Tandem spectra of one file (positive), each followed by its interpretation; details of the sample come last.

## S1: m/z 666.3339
67.0552 : 30% (C5H7+)
69.0344 : 21% (C4H5O+)
81.0706 : 64% (C6H9+)
85.0291 : 52% (C4H5O2+)
91.0549 : 30% (C7H7+)
93.0705 : 52% (C7H9+)
95.0862 : 66% (C7H11+)
105.0704 : 77% (C8H9+)
107.0860 : 65% (C8H11+)
109.1016 : 55% (C8H13+)
119.0859 : 53% (C9H11+)
120.0812 : 45%
121.1015 : 24% (C9H13+)
127.0393 : 30% (C6H7O3+)
133.1013 : 32% (C10H13+)
147.1170 : 58% (C11H15+)
203.1797 : 100% (C15H23+)
313.0710 : 51% (C17H13O6+)
Call: Ion formula C30H52NO15+; adduct and structure open. Estimated probability 0.99. Collision energy 27.5.

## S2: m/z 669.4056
55.0551 : 21% (C4H7+)
67.0551 : 33% (C5H7+)
69.0707 : 39% (C5H9+)
81.0706 : 100% (C6H9+)
83.0863 : 22% (C6H11+)
85.0655 : 21% (C5H9O+)
93.0705 : 35% (C7H9+)
95.0861 : 97% (C7H11+)
107.0860 : 35% (C8H11+)
109.1016 : 53% (C8H13+)
121.1016 : 26% (C9H13+)
123.1171 : 34% (C9H15+)
135.1170 : 21% (C10H15+)
149.1328 : 25% (C11H17+)
291.2682 : 28% (C20H35O+)
297.2790 : 23% (C19H37O2+)
309.2789 : 49% (C20H37O2+)
339.1228 : 49% (C20H19O5+)
Call: Ion formula C32H61O14+; adduct and structure open. Likely class: Fatty Acyls. Estimated probability 0.93. Collision energy 27.5.

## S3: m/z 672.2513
53.0395 : 1%
69.0344 : 1%
70.0660 : 1%
79.0550 : 1%
81.0344 : 1%
84.0814 : 4%
85.0291 : 3%
91.0549 : 4% (C7H7+)
97.0290 : 2%
107.0496 : 100% (C7H7O+)
109.0290 : 3%
127.0393 : 2%
129.1026 : 2%
145.0651 : 2%
147.0444 : 1%
179.0705 : 2%
189.0547 : 2%
225.0763 : 1%
Call: Ion C30H42NO16+, likely [M+NH4]+ of C30H38O16; structure open. Estimated probability 0.92. Collision energy 27.5.
Candidates for C30H38O16 [M+NH4]+, with the chance of each: COc1cc(C=CC(=O)OCc2ccc(OC3OC(CO)C(O)C(O)C3O)cc2)cc(OC)c1OC1OC(CO)C(O)C(O)C1O (in silico) 15%; O=C(O)CC(Cc1ccccc1)(OC1OC(CO)C(O)C(O)C1O)C(=O)OCc1ccc(OC2OC(CO)C(O)C(O)C2O)cc1 (in silico) 3%; other 82%

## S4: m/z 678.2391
53.0395 : 4%
79.0549 : 1%
81.0342 : 17% (C5H5O+)
95.0498 : 1%
97.0290 : 9% (C5H5O2+)
107.0496 : 62% (C7H7O+)
109.0288 : 100% (C6H5O2+)
110.0324 : 1%
127.0392 : 28% (C6H7O3+)
139.0391 : 5% (C7H7O3+)
169.0496 : 43% (C8H9O4+)
211.0597 : 4% (C10H11O5+)
271.0806 : 2%
331.1027 : 4% (C14H19O9+)
Call: Ion C32H40NO15+, likely [M+NH4]+ of C32H36O15; structure open. Estimated probability 0.99. Collision energy 27.5.

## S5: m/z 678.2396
53.0395 : 3%
79.0551 : 1%
81.0342 : 16% (C5H5O+)
81.0705 : 1%
85.0291 : 1%
97.0289 : 9% (C5H5O2+)
107.0496 : 49% (C7H7O+)
108.0531 : 1%
109.0288 : 100% (C6H5O2+)
127.0392 : 28% (C6H7O3+)
137.0600 : 2%
139.0390 : 5% (C7H7O3+)
161.0597 : 1%
169.0496 : 40% (C8H9O4+)
211.0602 : 4%
271.0815 : 2%
331.1025 : 3%
437.2884 : 1%
Call: Ion C32H40NO15+, likely [M+NH4]+ of C32H36O15; structure open. Likely class: Carboxylic acids and derivatives. Estimated probability 0.99. Collision energy 27.5.

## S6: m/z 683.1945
53.0393 : 3%
81.0342 : 13% (C5H5O+)
97.0290 : 6% (C5H5O2+)
107.0495 : 11% (C7H7O+)
109.0288 : 39% (C6H5O2+)
127.0392 : 15% (C6H7O3+)
169.0497 : 10% (C8H9O4+)
191.0323 : 3%
233.0431 : 2%
247.0579 : 13% (C11H12NaO5+)
251.0526 : 12% (C10H12NaO6+)
293.0630 : 8% (C12H14NaO7+)
311.0739 : 9% (C12H16NaO8+)
353.0844 : 40% (C14H18NaO9+)
371.0951 : 36% (C14H20NaO10+)
577.1531 : 100% (C25H30NaO14+)
578.1560 : 4%
683.1932 : 3% (C32H36NaO15+ precursor)
Call: Ion C32H36NaO15+, likely [M+Na]+ of C32H36O15; structure open. Estimated probability 0.94. Collision energy 27.5.
Candidates for C32H36O15 [M+Na]+, with the chance of each: CC(=O)OCC1=CC(OC(=O)c2ccccc2)C2C=COC(OC3OC(COC(C)=O)C(OC(C)=O)C(OC(C)=O)C3OC(C)=O)C12 5%; CC(=O)OCC1OC(OC2OC=CC3C(OC(C)=O)C=C(COC(=O)c4ccccc4)C23)C(OC(C)=O)C(OC(C)=O)C1OC(C)=O 5%; other 90%

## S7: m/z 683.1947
81.0343 : 12% (C5H5O+)
97.0290 : 7% (C5H5O2+)
107.0496 : 14% (C7H7O+)
109.0289 : 39% (C6H5O2+)
127.0393 : 17% (C6H7O3+)
169.0499 : 9% (C8H9O4+)
191.0313 : 4%
209.0422 : 2%
233.0425 : 2%
247.0579 : 12% (C11H12NaO5+)
251.0528 : 13% (C10H12NaO6+)
293.0636 : 9% (C12H14NaO7+)
311.0743 : 9% (C12H16NaO8+)
353.0847 : 41% (C14H18NaO9+)
371.0949 : 34% (C14H20NaO10+)
577.1533 : 100% (C25H30NaO14+)
578.1570 : 2%
683.1970 : 4% (C32H36NaO15+ precursor)
Call: Ion C32H36NaO15+, likely [M+Na]+ of C32H36O15; structure open. Estimated probability 0.94. Collision energy 27.5.
Candidates for C32H36O15 [M+Na]+, with the chance of each: CC(=O)OCC1=CC(OC(=O)c2ccccc2)C2C=COC(OC3OC(COC(C)=O)C(OC(C)=O)C(OC(C)=O)C3OC(C)=O)C12 5%; CC(=O)OCC1OC(OC2OC=CC3C(OC(C)=O)C=C(COC(=O)c4ccccc4)C23)C(OC(C)=O)C(OC(C)=O)C1OC(C)=O 5%; other 90%

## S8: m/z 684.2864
71.0500 : 20% (C4H7O+)
85.0291 : 31% (C4H5O2+)
105.0704 : 5% (C8H9+)
122.0366 : 5%
129.0549 : 9% (C6H9O3+)
137.0599 : 100% (C8H9O2+)
149.0600 : 5% (C9H9O2+)
161.0599 : 17% (C10H9O2+)
175.0756 : 28% (C11H11O2+)
187.0755 : 7% (C12H11O2+)
193.0861 : 7% (C11H13O3+)
205.0862 : 5% (C12H13O3+)
219.0808 : 7% (C16H11O+)
251.1070 : 10% (C17H15O2+)
279.1018 : 9% (C18H15O3+)
311.1279 : 24% (C19H19O4+)
323.1280 : 7% (C20H19O4+)
341.1385 : 8% (C20H21O5+)
Call: Ion C32H46NO15+, likely [M+NH4]+ of C32H42O15; structure open. Likely class: 2-arylbenzofuran flavonoids. Estimated probability 0.95. Collision energy 27.5.
Candidates for C32H42O15 [M+NH4]+, with the chance of each: COc1cc(C2Oc3c(OC)cc(C=CCOC4OC(COC5OC(C)C(O)C(O)C5O)C(O)C(O)C4O)cc3C2CO)ccc1O (in silico) 6%; COc1cc(C2Oc3c(OC)cc(C=CCOC4OC(CO)C(O)C(O)C4O)cc3C2COC2OC(C)C(O)C(O)C2O)ccc1O (in silico) 4%; other 90%

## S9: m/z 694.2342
81.0342 : 12% (C5H5O+)
85.0291 : 6% (C4H5O2+)
91.0548 : 56% (C7H7+)
97.0290 : 7% (C5H5O2+)
109.0289 : 22% (C6H5O2+)
115.0546 : 5% (C9H7+)
117.0703 : 4% (C9H9+)
127.0392 : 27% (C6H7O3+)
133.0649 : 9% (C9H9O+)
161.0598 : 100% (C10H9O2+)
169.0498 : 4% (C8H9O4+)
171.0442 : 7% (C11H7O2+)
179.0704 : 16% (C10H11O3+)
187.0603 : 4% (C8H11O5+)
189.0547 : 5% (C11H9O3+)
247.0818 : 5% (C10H15O7+)
249.0758 : 9% (C13H13O5+)
315.0864 : 6% (C17H15O6+)
Call: Ion C32H40NO16+, likely [M+NH4]+ of C32H36O16; structure open. Estimated probability 0.98. Collision energy 27.5.

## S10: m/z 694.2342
69.0344 : 7% (C4H5O+)
81.0342 : 26% (C5H5O+)
85.0291 : 12% (C4H5O2+)
91.0548 : 100% (C7H7+)
97.0290 : 16% (C5H5O2+)
99.0446 : 8% (C5H7O2+)
109.0288 : 34% (C6H5O2+)
127.0392 : 67% (C6H7O3+)
145.0497 : 26% (C6H9O4+)
161.0599 : 43% (C10H9O2+)
169.0497 : 15% (C8H9O4+)
171.0441 : 27% (C11H7O2+)
179.0704 : 22% (C10H11O3+)
187.0602 : 9% (C8H11O5+)
249.0759 : 13% (C13H13O5+)
333.0969 : 7% (C17H17O7+)
375.1077 : 8% (C19H19O8+)
393.1181 : 11% (C19H21O9+)
Call: Ion C32H40NO16+, likely [M+NH4]+ of C32H36O16; structure open. Estimated probability 0.99. Collision energy 27.5.

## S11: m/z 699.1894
81.0342 : 10% (C5H5O+)
85.0290 : 5% (C4H5O2+)
91.0548 : 31% (C7H7+)
97.0290 : 5% (C5H5O2+)
107.0496 : 11% (C7H7O+)
109.0288 : 9% (C6H5O2+)
127.0392 : 12% (C6H7O3+)
137.0598 : 6% (C8H9O2+)
161.0599 : 10% (C10H9O2+)
247.0579 : 27% (C11H12NaO5+)
287.0733 : 6%
289.0684 : 16% (C13H14NaO6+)
373.0913 : 5% (C17H18NaO8+)
415.1002 : 28% (C19H20NaO9+)
433.1107 : 14% (C19H22NaO10+)
475.1214 : 51% (C21H24NaO11+)
493.1321 : 72% (C21H26NaO12+)
699.1895 : 100% (C32H36NaO16+ precursor)
Call: Ion C32H36NaO16+, likely [M+Na]+ of C32H36O16; structure open. Estimated probability 0.99. Collision energy 27.5.

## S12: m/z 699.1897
81.0342 : 10% (C5H5O+)
85.0291 : 7% (C4H5O2+)
91.0549 : 32% (C7H7+)
97.0290 : 6% (C5H5O2+)
107.0496 : 17% (C7H7O+)
109.0287 : 9% (C6H5O2+)
127.0393 : 15% (C6H7O3+)
137.0600 : 7% (C8H9O2+)
161.0600 : 15% (C10H9O2+)
247.0579 : 29% (C11H12NaO5+)
287.0747 : 5% (C10H16NaO8+)
289.0682 : 17% (C13H14NaO6+)
373.0901 : 5% (C17H18NaO8+)
415.1001 : 33% (C19H20NaO9+)
433.1106 : 12% (C19H22NaO10+)
475.1219 : 57% (C21H24NaO11+)
493.1320 : 79% (C21H26NaO12+)
699.1897 : 100% (C32H36NaO16+ precursor)
Call: Ion C32H36NaO16+, likely [M+Na]+ of C32H36O16; structure open. Estimated probability 0.99. Collision energy 27.5.

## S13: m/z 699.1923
53.0395 : 5% (C4H5+)
57.0345 : 2%
69.0342 : 4%
71.0500 : 12% (C4H7O+)
79.0549 : 3%
81.0342 : 9% (C5H5O+)
85.0291 : 15% (C4H5O2+)
95.0498 : 3%
97.0289 : 8% (C5H5O2+)
105.0339 : 58% (C7H5O+)
109.0288 : 6% (C6H5O2+)
121.0285 : 3%
123.0442 : 4%
127.0393 : 7% (C6H7O3+)
137.0598 : 4% (C8H9O2+)
249.0758 : 11% (C13H13O5+)
267.0862 : 4%
287.0550 : 100% (C15H11O6+)
Call: Ion formula C34H35O16+; adduct and structure open. Likely class: Flavonoids. Estimated probability 1.00. Collision energy 27.5.

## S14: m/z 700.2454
69.0344 : 16% (C4H5O+)
81.0342 : 16% (C5H5O+)
85.0291 : 41% (C4H5O2+)
87.0083 : 15% (C3H3O3+)
97.0290 : 14% (C5H5O2+)
105.0188 : 11% (C3H5O4+)
109.0288 : 14% (C6H5O2+)
127.0393 : 25% (C6H7O3+)
145.0497 : 11% (C6H9O4+)
242.0938 : 16% (C15H14O3+•)
255.1018 : 29% (C16H15O3+)
273.1122 : 100% (C16H17O4+)
284.1042 : 11% (C17H16O4+•)
297.1122 : 32% (C18H17O4+)
315.1227 : 27% (C18H19O5+)
339.1230 : 20% (C20H19O5+)
381.1335 : 14% (C22H21O6+)
485.1445 : 12%
Call: Ion C31H42NO17+, likely [M+NH4]+ of C31H38O17; structure open. Estimated probability 0.84. Collision energy 27.5.

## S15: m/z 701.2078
81.0342 : 91% (C5H5O+)
85.0291 : 16% (C4H5O2+)
91.0549 : 100% (C7H7+)
99.0446 : 14% (C5H7O2+)
109.0288 : 50% (C6H5O2+)
115.0546 : 19% (C9H7+)
117.0703 : 36% (C9H9+)
119.0495 : 26% (C8H7O+)
127.0392 : 54% (C6H7O3+)
133.0650 : 10% (C9H9O+)
143.0493 : 13% (C10H7O+)
145.0649 : 13% (C10H9O+)
161.0599 : 45% (C10H9O2+)
169.0498 : 23% (C8H9O4+)
171.0442 : 17% (C11H7O2+)
189.0547 : 23% (C11H9O3+)
269.0810 : 12% (C16H13O4+)
315.0864 : 9% (C17H15O6+)
Call: Ion C34H37O16+, likely [M+H]+ of C34H36O16; structure open. Estimated probability 0.70. Collision energy 27.5.

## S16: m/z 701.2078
81.0342 : 100% (C5H5O+)
85.0291 : 17% (C4H5O2+)
91.0548 : 100% (C7H7+)
99.0446 : 15% (C5H7O2+)
109.0288 : 55% (C6H5O2+)
115.0546 : 20% (C9H7+)
117.0702 : 40% (C9H9+)
119.0495 : 28% (C8H7O+)
127.0393 : 63% (C6H7O3+)
143.0494 : 14% (C10H7O+)
145.0648 : 15% (C10H9O+)
161.0599 : 49% (C10H9O2+)
169.0499 : 24% (C8H9O4+)
171.0441 : 18% (C11H7O2+)
179.0706 : 10% (C10H11O3+)
189.0547 : 28% (C11H9O3+)
229.0705 : 10% (C10H13O6+)
269.0812 : 15% (C16H13O4+)
Call: Ion C34H37O16+, likely [M+H]+ of C34H36O16; structure open. Estimated probability 0.70. Collision energy 27.5.

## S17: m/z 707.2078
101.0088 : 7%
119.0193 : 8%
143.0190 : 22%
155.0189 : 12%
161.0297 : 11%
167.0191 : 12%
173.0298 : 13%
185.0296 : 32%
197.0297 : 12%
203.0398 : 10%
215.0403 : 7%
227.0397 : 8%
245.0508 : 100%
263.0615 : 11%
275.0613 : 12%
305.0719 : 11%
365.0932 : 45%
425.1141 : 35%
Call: Unassigned. Collision energy 27.5.

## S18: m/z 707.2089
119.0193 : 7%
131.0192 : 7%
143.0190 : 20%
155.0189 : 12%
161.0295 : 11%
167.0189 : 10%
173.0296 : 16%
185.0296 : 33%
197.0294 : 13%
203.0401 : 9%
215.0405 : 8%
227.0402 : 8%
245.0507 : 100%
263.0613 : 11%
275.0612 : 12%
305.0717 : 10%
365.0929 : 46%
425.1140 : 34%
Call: Not annotated. Collision energy 27.5.

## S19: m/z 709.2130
95.0497 : 13% (C6H7O+)
107.0496 : 100% (C7H7O+)
119.0495 : 62% (C8H7O+)
123.0444 : 40% (C7H7O2+)
139.0391 : 40% (C7H7O3+)
147.0442 : 31% (C9H7O2+)
151.0392 : 30% (C8H7O3+)
179.0341 : 14% (C9H7O4+)
191.0340 : 15% (C10H7O4+)
231.0655 : 35% (C13H11O4+)
243.0656 : 17% (C14H11O4+)
257.0446 : 12% (C14H9O5+)
273.0758 : 44% (C15H13O5+)
275.0552 : 16% (C14H11O6+)
285.0761 : 25% (C16H13O5+)
287.0552 : 28% (C15H11O6+)
393.0966 : 24% (C22H17O7+)
411.1075 : 14% (C22H19O8+)
Call: Ion C36H37O15+, likely [M+H]+ of C36H36O15; structure open. Likely class: Flavonoids. Estimated probability 0.98. Collision energy 27.5.
Candidates for C36H36O15 [M+H]+, with the chance of each: OCC1OC(OC2C(c3ccc(O)cc3)Oc3cc(O)cc(O)c3C2c2c(O)cc(O)c3c2OC(c2ccc(O)cc2)C(O)C3)C(O)C(O)C1O (in silico) 6%; OCC1OC(OC2Cc3c(O)cc(O)c(C4c5c(O)cc(O)cc5OC(c5ccc(O)cc5)C4O)c3OC2c2ccc(O)cc2)C(O)C(O)C1O (in silico) 5%; other 89%

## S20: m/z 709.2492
81.0342 : 5% (C5H5O+)
91.0549 : 21% (C7H7+)
119.0495 : 31% (C8H7O+)
137.0599 : 39% (C8H9O2+)
147.0442 : 27% (C9H7O2+)
161.0598 : 7% (C10H9O2+)
175.0392 : 45% (C10H7O3+)
175.0752 : 12% (C11H11O2+)
177.0548 : 4% (C10H9O3+)
207.0654 : 100% (C11H11O4+)
219.0812 : 5% (C16H11O+)
231.0804 : 4% (C17H11O+)
251.1071 : 6% (C17H15O2+)
279.1013 : 5%
291.1017 : 5% (C19H15O3+)
311.1282 : 11% (C19H19O4+)
323.1279 : 6% (C20H19O4+)
351.1077 : 7% (C17H19O8+)
Call: Ion formula C37H41O14+; adduct and structure open. Estimated probability 0.96. Collision energy 27.5.

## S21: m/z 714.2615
69.0344 : 4%
79.0549 : 1%
81.0342 : 2%
85.0291 : 6% (C4H5O2+)
91.0549 : 2%
95.0498 : 1%
97.0290 : 4%
99.0446 : 1%
107.0496 : 100% (C7H7O+)
108.0527 : 1%
109.0288 : 12% (C6H5O2+)
127.0392 : 8% (C6H7O3+)
145.0498 : 2%
147.0441 : 2%
169.0499 : 1%
179.0704 : 1%
187.0602 : 2%
205.0709 : 9% (C8H13O6+)
Call: Ion C32H44NO17+, likely [M+NH4]+ of C32H40O17; structure open. Estimated probability 0.96. Collision energy 27.5.

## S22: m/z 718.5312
57.0708 : 28% (C4H9+)
71.0863 : 20% (C5H11+)
73.0656 : 9% (C4H9O+)
85.1019 : 18% (C6H13+)
87.0447 : 10% (C4H7O2+)
89.0603 : 100% (C4H9O2+)
97.1017 : 3%
99.1173 : 4% (C7H15+)
117.0913 : 9% (C6H13O2+)
131.0703 : 3%
133.0861 : 46% (C6H13O3+)
155.1794 : 5% (C11H23+)
177.1122 : 17% (C8H17O4+)
199.2061 : 4% (C13H27O+)
221.1386 : 2%
243.2317 : 5% (C15H31O2+)
287.2577 : 3%
430.1789 : 3%
Call: Ion C35H76NO13+, likely [M+NH4]+ of C35H72O13; structure open. Likely class: Organooxygen compounds. Estimated probability 0.99. Collision energy 27.5.
Candidates for C35H72O13 [M+NH4]+, with the chance of each: CCCCCCCCCCCOCCOCCOCCOCCOCCOCCOCCOCCOCCOCCOCCOCCO 48%; other 52%

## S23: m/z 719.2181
81.0342 : 27% (C5H5O+)
85.0292 : 6% (C4H5O2+)
91.0549 : 81% (C7H7+)
97.0290 : 6% (C5H5O2+)
107.0497 : 5% (C7H7O+)
109.0288 : 27% (C6H5O2+)
115.0546 : 9% (C9H7+)
117.0706 : 8% (C9H9+)
119.0494 : 6% (C8H7O+)
127.0393 : 39% (C6H7O3+)
133.0648 : 12% (C9H9O+)
161.0600 : 100% (C10H9O2+)
169.0499 : 14% (C8H9O4+)
171.0442 : 8% (C11H7O2+)
179.0699 : 20% (C10H11O3+)
189.0549 : 9% (C11H9O3+)
229.0708 : 5% (C10H13O6+)
315.0861 : 5% (C17H15O6+)
Call: Tentative composition C34H39O17+. Estimated probability 0.81. Collision energy 27.5.

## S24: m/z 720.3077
69.0343 : 7% (C4H5O+)
71.0499 : 16% (C4H7O+)
73.0656 : 5% (C4H9O+)
79.0550 : 5% (C6H7+)
81.0342 : 9% (C5H5O+)
81.0706 : 22% (C6H9+)
85.0291 : 13% (C4H5O2+)
93.0705 : 15% (C7H9+)
97.0290 : 7% (C5H5O2+)
99.0445 : 4% (C5H7O2+)
107.0860 : 11% (C8H11+)
109.0288 : 15% (C6H5O2+)
127.0393 : 17% (C6H7O3+)
135.1170 : 22% (C10H15+)
153.1275 : 100% (C10H17O+)
207.0653 : 5% (C11H11O4+)
333.0826 : 4%
375.0934 : 4% (C15H19O11+)
Call: Ion C32H50NO17+, likely [M+NH4]+ of C32H46O17; structure open. Estimated probability 0.95. Collision energy 27.5.

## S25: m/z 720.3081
69.0343 : 7% (C4H5O+)
71.0500 : 14% (C4H7O+)
73.0656 : 4% (C4H9O+)
79.0550 : 4% (C6H7+)
81.0342 : 9% (C5H5O+)
81.0706 : 20% (C6H9+)
85.0291 : 13% (C4H5O2+)
87.0084 : 3%
93.0705 : 15% (C7H9+)
97.0290 : 5% (C5H5O2+)
107.0860 : 11% (C8H11+)
109.0288 : 14% (C6H5O2+)
127.0392 : 16% (C6H7O3+)
135.1170 : 22% (C10H15+)
145.0497 : 4%
153.1275 : 100% (C10H17O+)
207.0656 : 5% (C11H11O4+)
333.0812 : 4%
Call: Ion C32H50NO17+, likely [M+NH4]+ of C32H46O17; structure open. Estimated probability 0.95. Collision energy 27.5.

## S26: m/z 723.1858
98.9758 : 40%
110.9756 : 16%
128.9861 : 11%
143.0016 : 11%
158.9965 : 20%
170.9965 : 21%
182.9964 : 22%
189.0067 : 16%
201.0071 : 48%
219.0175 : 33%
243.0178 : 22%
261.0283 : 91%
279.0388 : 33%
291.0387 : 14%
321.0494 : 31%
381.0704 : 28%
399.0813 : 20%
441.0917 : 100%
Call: Unassigned. Collision energy 27.5.

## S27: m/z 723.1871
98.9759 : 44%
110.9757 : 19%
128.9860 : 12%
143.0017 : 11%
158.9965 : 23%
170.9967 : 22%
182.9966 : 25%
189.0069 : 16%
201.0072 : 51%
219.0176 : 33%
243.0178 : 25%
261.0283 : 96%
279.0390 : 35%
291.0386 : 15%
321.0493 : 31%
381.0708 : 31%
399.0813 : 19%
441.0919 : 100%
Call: No annotation. Collision energy 27.5.

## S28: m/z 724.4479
55.0551 : 11% (C4H7+)
67.0551 : 59% (C5H7+)
71.0500 : 49% (C4H7O+)
79.0550 : 23% (C6H7+)
81.0706 : 100% (C6H9+)
85.0655 : 11% (C5H9O+)
91.0549 : 35% (C7H7+)
93.0705 : 21% (C7H9+)
105.0704 : 16% (C8H9+)
107.0860 : 16% (C8H11+)
123.1171 : 20% (C9H15+)
133.1014 : 29% (C10H13+)
151.1119 : 14% (C10H15O+)
301.2009 : 21% (C16H29O5+)
469.3165 : 76% (C26H45O7+)
483.3326 : 12% (C27H47O7+)
495.3321 : 49%
527.3583 : 55% (C29H51O8+)
Call: Ion C35H66NO14+, likely [M+NH4]+ of C35H62O14; structure open. Estimated probability 0.94. Collision energy 27.5.

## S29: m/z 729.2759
91.0548 : 10% (C7H7+)
107.0497 : 16% (C7H7O+)
125.0600 : 10% (C7H9O2+)
137.0599 : 17% (C8H9O2+)
147.0444 : 12% (C9H7O2+)
153.0549 : 23% (C8H9O3+)
167.0706 : 100% (C9H11O3+)
175.0756 : 33% (C11H11O2+)
187.0757 : 15% (C12H11O2+)
191.0706 : 14% (C11H11O3+)
193.0862 : 10% (C11H13O3+)
276.0780 : 10% (C18H12O3+•)
307.0970 : 11% (C19H15O4+)
319.0971 : 18% (C20H15O4+)
321.1123 : 9% (C20H17O4+)
339.1229 : 38% (C20H19O5+)
341.1394 : 12% (C20H21O5+)
351.1231 : 45% (C21H19O5+)
Call: Ion formula C37H45O15+; adduct and structure open. Estimated probability 0.93. Collision energy 27.5.

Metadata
Organism listed for the study: Arundina graminifolia
MS platform: Q Exactive
Data set: Reference metabolome of Arundina graminifolia, several tissues, redundant spectra removed
